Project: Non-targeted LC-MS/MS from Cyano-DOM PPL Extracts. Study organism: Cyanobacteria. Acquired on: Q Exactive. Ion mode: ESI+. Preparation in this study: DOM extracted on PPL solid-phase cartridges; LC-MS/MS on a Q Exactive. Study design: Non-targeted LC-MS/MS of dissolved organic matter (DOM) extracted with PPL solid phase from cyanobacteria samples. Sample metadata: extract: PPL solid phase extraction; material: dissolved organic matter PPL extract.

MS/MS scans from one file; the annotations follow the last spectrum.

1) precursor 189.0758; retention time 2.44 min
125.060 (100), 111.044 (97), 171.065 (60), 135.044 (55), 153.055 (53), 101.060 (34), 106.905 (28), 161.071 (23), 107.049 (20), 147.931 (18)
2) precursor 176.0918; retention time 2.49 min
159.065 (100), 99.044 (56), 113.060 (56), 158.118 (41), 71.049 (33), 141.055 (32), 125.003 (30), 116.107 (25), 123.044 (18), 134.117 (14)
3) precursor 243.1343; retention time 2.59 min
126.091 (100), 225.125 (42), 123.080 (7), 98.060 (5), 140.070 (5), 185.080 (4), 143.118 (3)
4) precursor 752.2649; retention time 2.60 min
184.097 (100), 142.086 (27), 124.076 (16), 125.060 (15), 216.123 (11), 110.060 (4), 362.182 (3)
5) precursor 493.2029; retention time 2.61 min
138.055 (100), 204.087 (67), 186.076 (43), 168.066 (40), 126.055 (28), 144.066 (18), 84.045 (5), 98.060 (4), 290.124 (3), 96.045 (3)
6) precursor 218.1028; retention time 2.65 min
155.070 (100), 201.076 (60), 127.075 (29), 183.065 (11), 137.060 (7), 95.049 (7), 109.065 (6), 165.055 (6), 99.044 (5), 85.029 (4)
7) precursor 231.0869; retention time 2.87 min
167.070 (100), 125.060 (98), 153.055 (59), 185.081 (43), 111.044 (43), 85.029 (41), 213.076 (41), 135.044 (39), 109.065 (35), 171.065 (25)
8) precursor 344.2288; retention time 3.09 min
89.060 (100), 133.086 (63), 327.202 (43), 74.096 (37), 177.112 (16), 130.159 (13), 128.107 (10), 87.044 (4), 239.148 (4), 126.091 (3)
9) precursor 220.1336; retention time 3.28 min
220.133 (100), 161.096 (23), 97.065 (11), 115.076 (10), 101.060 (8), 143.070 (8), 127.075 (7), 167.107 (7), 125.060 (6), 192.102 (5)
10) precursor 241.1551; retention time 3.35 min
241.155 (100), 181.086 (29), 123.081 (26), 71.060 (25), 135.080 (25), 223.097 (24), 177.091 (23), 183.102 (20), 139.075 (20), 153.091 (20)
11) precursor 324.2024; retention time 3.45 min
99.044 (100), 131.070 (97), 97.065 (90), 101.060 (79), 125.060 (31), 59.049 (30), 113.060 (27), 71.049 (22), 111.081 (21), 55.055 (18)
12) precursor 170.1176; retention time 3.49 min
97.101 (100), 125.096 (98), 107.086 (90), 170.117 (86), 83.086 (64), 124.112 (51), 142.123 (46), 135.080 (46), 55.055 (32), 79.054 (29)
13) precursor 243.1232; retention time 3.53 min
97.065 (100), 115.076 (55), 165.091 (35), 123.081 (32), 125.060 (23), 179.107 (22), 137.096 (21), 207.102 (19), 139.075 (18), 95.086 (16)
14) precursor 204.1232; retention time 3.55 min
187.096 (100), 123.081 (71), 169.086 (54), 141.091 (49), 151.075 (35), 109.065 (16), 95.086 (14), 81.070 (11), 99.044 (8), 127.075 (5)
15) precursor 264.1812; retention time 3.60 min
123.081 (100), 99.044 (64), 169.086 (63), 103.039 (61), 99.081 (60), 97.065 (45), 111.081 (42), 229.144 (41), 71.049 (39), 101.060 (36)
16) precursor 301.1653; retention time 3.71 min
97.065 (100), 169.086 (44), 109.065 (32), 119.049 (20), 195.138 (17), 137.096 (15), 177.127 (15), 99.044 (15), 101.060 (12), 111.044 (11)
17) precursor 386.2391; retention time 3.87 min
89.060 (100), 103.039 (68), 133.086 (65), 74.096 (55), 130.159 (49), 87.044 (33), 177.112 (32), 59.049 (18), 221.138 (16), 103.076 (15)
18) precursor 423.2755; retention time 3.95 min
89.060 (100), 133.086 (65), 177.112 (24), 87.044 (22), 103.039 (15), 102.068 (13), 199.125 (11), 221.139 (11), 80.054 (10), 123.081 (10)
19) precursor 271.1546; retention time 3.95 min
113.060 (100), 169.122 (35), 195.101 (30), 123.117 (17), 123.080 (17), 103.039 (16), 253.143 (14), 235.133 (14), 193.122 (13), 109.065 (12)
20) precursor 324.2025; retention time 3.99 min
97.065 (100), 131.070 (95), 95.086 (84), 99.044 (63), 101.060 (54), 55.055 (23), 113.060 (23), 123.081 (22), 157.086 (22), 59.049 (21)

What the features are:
1 (189.0758): Composition C8H13O5+; not identified further. Estimated probability 1.00.
Peak assignments: 171.065 C8H11O4+ (loss of H2O); 153.055 C8H9O3+ (loss of 2 H2O); 135.044 C8H7O2+ (loss of 3 H2O); 125.060 C7H9O2+ (loss of CH2O2 + H2O); 111.044 C6H7O2+ (loss of C2H6O3); 107.049 C7H7O+ (loss of CH6O4); 101.060 C5H9O2+ (loss of C3H4O3)
2 (176.0918): Composition C7H14NO4+; not identified further.
Peak assignments: 159.065 C7H11O4+ (loss of NH3); 141.055 C7H9O3+ (loss of H2O + NH3); 123.044 C7H7O2+ (loss of 2 H2O + NH3); 113.060 C6H9O2+ (loss of CH5NO2); 99.044 C5H7O2+ (loss of C2H7NO2); 71.049 C4H7O+ (loss of C3H7NO3)
3 (243.1343): C11H19N2O4+; most likely C11H18N2O4 as [M+H]+. No structure assigned.
Chance of each structure for C11H18N2O4 [M+H]+: 21% 4-oxo-4-[3-(2-oxopyrrolidin-1-yl)propylamino]butanoic acid, O=C(O)CCC(=O)NCCCN1CCCC1=O (in silico); 79% something else
Peak assignments: 225.125 C11H17N2O3+ (loss of H2O); 140.070 C7H10NO2+ (loss of C4H9NO2); 126.091 C7H12NO+ (loss of C4H7NO3); 98.060 C5H8NO+ (loss of C6H11NO3)
4 (752.2649): No annotation.
5 (493.2029): C20H33N2O12+; most likely C20H32N2O12 as [M+H]+. No structure assigned.
Peak assignments: 204.087 C8H14NO5+; 186.076 C8H12NO4+; 168.066 C8H10NO3+; 144.066 C6H10NO3+; 138.055 C7H8NO2+; 126.055 C6H8NO2+; 98.060 C5H8NO+; 84.045 C4H6NO+
6 (218.1028): C9H16NO5+; most likely C9H12O5 as [M+NH4]+. No structure assigned. Estimated probability 0.98.
Peak assignments: 201.076 C9H13O5+ (loss of NH3); 183.065 C9H11O4+ (loss of H2O + NH3); 165.055 C9H9O3+ (loss of 2 H2O + NH3); 155.070 C8H11O3+ (loss of CH5NO2); 137.060 C8H9O2+ (loss of CH7NO3); 127.075 C7H11O2+ (loss of C2H5NO3); 109.065 C7H9O+ (loss of C2H7NO4); 99.044 C5H7O2+ (loss of C4H9NO3); 95.049 C6H7O+ (loss of C3H9NO4); 85.029 C4H5O2+ (loss of C5H11NO3)
7 (231.0869): Composition C10H15O6+; not identified further.
Peak assignments: 213.076 C10H13O5+ (loss of H2O); 185.081 C9H13O4+ (loss of CH2O2); 171.065 C8H11O4+ (loss of C2H4O2); 167.070 C9H11O3+ (loss of CH2O2 + H2O); 153.055 C8H9O3+ (loss of C2H6O3); 135.044 C8H7O2+ (loss of C2H8O4); 125.060 C7H9O2+ (loss of C3H6O4); 111.044 C6H7O2+ (loss of C4H8O4); 109.065 C7H9O+ (loss of C3H6O5); 85.029 C4H5O2+ (loss of C6H10O4)
8 (344.2288): Composition C14H34NO8+; not identified further. Estimated probability 1.00.
Peak assignments: 327.202 C14H31O8+ (loss of NH3); 177.112 C8H17O4+ (loss of C6H17NO4); 133.086 C6H13O3+; 89.060 C4H9O2+; 87.044 C4H7O2+
9 (220.1336): Composition C13H18NO2+; not identified further. Estimated probability 0.99.
Peak assignments: 220.133 C13H18NO2+ (precursor); 192.102 C11H14NO2+ (loss of C2H4); 167.107 C10H15O2+ (loss of C3H3N); 161.096 C11H13O+ (loss of C2H5NO); 127.075 C7H11O2+ (loss of C6H7N); 125.060 C7H9O2+ (loss of C6H9N); 115.076 C6H11O2+ (loss of C7H7N); 101.060 C5H9O2+ (loss of C8H9N); 97.065 C6H9O+ (loss of C7H9NO)
10 (241.1551): Best ion formula, uncertain: C12H21N2O3+. Estimated probability 0.81.
Peak assignments: 241.155 C12H21N2O3+ (precursor); 183.102 C10H15O3+ (loss of C2H6N2); 181.086 C10H13O3+ (loss of C2H8N2); 177.091 C11H13O2+ (loss of CH8N2O); 153.091 C9H13O2+ (loss of C3H8N2O); 139.075 C8H11O2+ (loss of C4H10N2O); 135.080 C9H11O+ (loss of C3H10N2O2); 71.060 C3H7N2+ (loss of C9H14O3)
11 (324.2024): C14H30NO7+; most likely C14H26O7 as [M+NH4]+. No structure assigned.
Peak assignments: 131.070 C6H11O3+ (loss of C8H19NO4); 125.060 C7H9O2+ (loss of C7H21NO5); 113.060 C6H9O2+; 111.081 C7H11O+; 101.060 C5H9O2+; 99.044 C5H7O2+; 97.065 C6H9O+; 71.049 C4H7O+; 59.049 C3H7O+; 55.055 C4H7+
12 (170.1176): Composition C9H16NO2+; not identified further.
Peak assignments: 170.117 C9H16NO2+ (precursor); 142.123 C8H16NO+ (loss of CO); 135.080 C9H11O+ (loss of H2O + NH3); 125.096 C8H13O+ (loss of CH3NO); 124.112 C8H14N+ (loss of CH2O2); 107.086 C8H11+ (loss of CH5NO2); 97.101 C7H13+ (loss of C2H3NO2); 83.086 C6H11+ (loss of C3H5NO2); 79.054 C6H7+ (loss of C3H9NO2); 55.055 C4H7+ (loss of C5H9NO2)
13 (243.1232): Composition C12H19O5+; not identified further.
Peak assignments: 207.102 C12H15O3+ (loss of 2 H2O); 179.107 C11H15O2+ (loss of CH2O2 + H2O); 165.091 C10H13O2+ (loss of C2H6O3); 139.075 C8H11O2+ (loss of C4H8O3); 137.096 C9H13O+ (loss of C3H6O4); 125.060 C7H9O2+ (loss of C5H10O3); 115.076 C6H11O2+ (loss of C6H8O3); 97.065 C6H9O+ (loss of C6H10O4); 95.086 C7H11+ (loss of C5H8O5)
14 (204.1232): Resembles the [M+NH4]+ spectrum of gamma-Octanolactone (CCCCC1CCC(=O)O1, m/z 160.1332); the precursor differs by +CO2. Likely C9H14O4, observed as [M+NH4]+. The scaffold is a hypothesis.
Peak assignments: 187.096 C9H15O4+ (loss of NH3); 169.086 C9H13O3+ (loss of H2O + NH3); 151.075 C9H11O2+ (loss of 2 H2O + NH3); 141.091 C8H13O2+ (loss of CH5NO2); 127.075 C7H11O2+ (loss of C2H7NO2); 99.044 C5H7O2+ (loss of C4H11NO2); 81.070 C6H9+ (loss of C3H9NO4)
15 (264.1812): C12H26NO5+; most likely C12H22O5 as [M+NH4]+. No structure assigned. Estimated probability 0.92.
Peak assignments: 229.144 C12H21O4+ (loss of H2O + NH3); 169.086 C9H13O3+ (loss of C3H13NO2); 111.081 C7H11O+ (loss of C5H15NO4); 103.039 C4H7O3+ (loss of C8H19NO2); 101.060 C5H9O2+ (loss of C7H17NO3); 99.081 C6H11O+ (loss of C6H15NO4); 99.044 C5H7O2+ (loss of C7H19NO3); 97.065 C6H9O+ (loss of C6H17NO4); 71.049 C4H7O+ (loss of C8H19NO4)
16 (301.1653): Composition C15H25O6+; not identified further.
Peak assignments: 195.138 C12H19O2+ (loss of C3H6O4); 177.127 C12H17O+ (loss of C3H8O5); 169.086 C9H13O3+ (loss of C6H12O3); 137.096 C9H13O+ (loss of C6H12O5); 119.049 C8H7O+ (loss of C7H18O5); 111.044 C6H7O2+ (loss of C9H18O4); 109.065 C7H9O+ (loss of C8H16O5); 101.060 C5H9O2+; 99.044 C5H7O2+; 97.065 C6H9O+
17 (386.2391): Composition C16H36NO9+; not identified further. Estimated probability 0.93.
Peak assignments: 221.138 C10H21O5+ (loss of C6H15NO4); 177.112 C8H17O4+; 133.086 C6H13O3+; 103.076 C5H11O2+; 103.039 C4H7O3+; 89.060 C4H9O2+; 87.044 C4H7O2+; 59.049 C3H7O+
18 (423.2755): No confident match or formula.
19 (271.1546): Composition C14H23O5+; not identified further.
Peak assignments: 253.143 C14H21O4+ (loss of H2O); 235.133 C14H19O3+ (loss of 2 H2O); 195.101 C11H15O3+ (loss of C3H8O2); 193.122 C12H17O2+ (loss of C2H6O3); 169.122 C10H17O2+ (loss of C4H6O3); 123.117 C9H15+ (loss of C5H8O5); 113.060 C6H9O2+ (loss of C8H14O3); 109.065 C7H9O+ (loss of C7H14O4); 103.039 C4H7O3+ (loss of C10H16O2)
20 (324.2025): C14H30NO7+; most likely C14H26O7 as [M+NH4]+. No structure assigned. Estimated probability 0.91.
Peak assignments: 157.086 C8H13O3+ (loss of C6H17NO4); 131.070 C6H11O3+ (loss of C8H19NO4); 113.060 C6H9O2+; 101.060 C5H9O2+; 99.044 C5H7O2+; 97.065 C6H9O+; 95.086 C7H11+; 59.049 C3H7O+; 55.055 C4H7+
